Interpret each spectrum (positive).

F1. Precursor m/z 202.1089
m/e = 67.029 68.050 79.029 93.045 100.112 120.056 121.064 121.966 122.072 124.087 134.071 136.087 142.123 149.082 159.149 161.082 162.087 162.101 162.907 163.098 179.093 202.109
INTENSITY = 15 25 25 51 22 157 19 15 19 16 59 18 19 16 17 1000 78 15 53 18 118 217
ion = - - - [C5H5N2+] - [C6H6N3+ (C4H6N2 lost)] - - - - [C7H8N3+ (C3H4N2 lost)] - - - - [C8H9N4+ (C2H3N lost)] - - - - - [C10H12N5+ precursor]
Call: Ion formula C10H12N5+; adduct and structure open. Eluted at 6.3 min.

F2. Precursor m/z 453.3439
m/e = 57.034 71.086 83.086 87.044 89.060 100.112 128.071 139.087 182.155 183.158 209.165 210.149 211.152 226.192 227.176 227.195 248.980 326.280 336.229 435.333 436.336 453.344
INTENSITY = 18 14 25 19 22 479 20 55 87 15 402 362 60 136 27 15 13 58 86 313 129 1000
ion = - - [C6H11+] [C4H7O2+] - [C6H14N+] [C6H10NO2+] [C7H11N2O+] [C11H20NO+] - [C12H21N2O+] [C12H20NO2+] - [C12H24N3O+] [C12H23N2O2+] - - [C18H36N3O2+] [C18H30N3O3+] [C24H43N4O3+ (H2O lost)] - [C24H45N4O4+ precursor]
Call: Ion formula C24H45N4O4+; adduct and structure open. Eluted at 6.3 min.

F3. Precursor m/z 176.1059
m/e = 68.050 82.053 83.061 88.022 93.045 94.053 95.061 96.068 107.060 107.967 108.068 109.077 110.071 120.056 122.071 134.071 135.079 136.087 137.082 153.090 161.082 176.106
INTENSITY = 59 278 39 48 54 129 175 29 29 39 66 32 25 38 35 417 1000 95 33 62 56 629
ion = [C4H6N+] - - - - - - - - - - - - - - - - - - - - [C9H15NNaO+ precursor]
Call: Ion formula C9H15NNaO+; adduct and structure open. Another ion of the same compound would help confirm this. Eluted at 6.3 min.

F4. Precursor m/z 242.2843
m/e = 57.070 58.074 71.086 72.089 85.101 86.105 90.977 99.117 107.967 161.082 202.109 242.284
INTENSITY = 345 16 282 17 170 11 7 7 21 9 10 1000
ion = [C4H9+] - [C5H11+] - [C6H13+] - - - - - - [C16H36N+ precursor]
Call: Ion formula C16H36N+; adduct and structure open. Likely class: Organonitrogen compounds. May be an in-source fragment. Eluted at 6.4 min.

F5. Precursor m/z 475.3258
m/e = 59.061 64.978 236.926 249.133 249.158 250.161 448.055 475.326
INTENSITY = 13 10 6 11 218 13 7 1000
ion = [C2H7N2+] - - - - - - [C24H44N4NaO4+ precursor]
Call: Ion formula C24H44N4NaO4+; adduct and structure open. Likely class: Lactams. Another ion of the same compound would help confirm this. Eluted at 6.4 min.

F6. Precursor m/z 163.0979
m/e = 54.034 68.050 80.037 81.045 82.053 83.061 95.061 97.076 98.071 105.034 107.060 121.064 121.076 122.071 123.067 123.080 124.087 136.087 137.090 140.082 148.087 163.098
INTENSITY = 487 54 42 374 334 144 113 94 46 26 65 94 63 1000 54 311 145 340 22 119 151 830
ion = [C3H4N+] [C4H6N+ (C4H5N3 lost)] - [C4H5N2+ (C4H6N2 lost)] - [C4H7N2+ (C4H4N2 lost)] [C5H7N2+ (C3H4N2 lost)] [C5H9N2+ (C3H2N2 lost)] [C4H8N3+ (C4H3N lost)] - [C6H7N2+ (C2H4N2 lost)] - [C7H9N2+ (CH2N2 lost)] [C6H8N3+ (C2H3N lost)] [C5H7N4+ (C3H4 lost)] - [C6H10N3+ (C2HN lost)] [C7H10N3+ (HCN lost)] - - - [C8H11N4+ precursor]
Call: Ion formula C8H11N4+; adduct and structure open. Eluted at 6.5 min.

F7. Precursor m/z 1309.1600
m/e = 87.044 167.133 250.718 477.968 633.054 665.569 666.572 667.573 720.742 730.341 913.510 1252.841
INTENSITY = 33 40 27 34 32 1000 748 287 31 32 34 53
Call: Unknown. Eluted at 6.5 min.

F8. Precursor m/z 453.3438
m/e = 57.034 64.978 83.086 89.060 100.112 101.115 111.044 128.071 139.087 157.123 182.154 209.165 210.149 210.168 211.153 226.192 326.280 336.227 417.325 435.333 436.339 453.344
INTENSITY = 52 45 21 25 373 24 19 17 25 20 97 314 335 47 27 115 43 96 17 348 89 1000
ion = [C3H5O+] - [C6H11+] - [C6H14N+] - [C6H7O2+] [C6H10NO2+] [C7H11N2O+] [C9H17O2+] [C11H20NO+] [C12H21N2O+] [C12H20NO2+] - - [C12H24N3O+] [C18H36N3O2+] [C18H30N3O3+] [C24H41N4O2+ (2 H2O lost)] [C24H43N4O3+ (H2O lost)] - [C24H45N4O4+ precursor]
Call: Ion formula C24H45N4O4+; adduct and structure open. Likely class: Lactams. Eluted at 6.5 min.

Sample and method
Acquired on: Q Exactive
Study design: Data set from a Q Exactive LC-MS/MS study of a cyclic peptide natural product, 94NPD2, which is similar to veraguamides. The runs include the sample, related fraction, blanks and a standard mix; no comparison between biological conditions is designed.
Sample metadata: method: Q Exactive, Vanquish, DDA, positive mode; run type: blank
Study: cyclic peptide 94NPD2 - positive mode
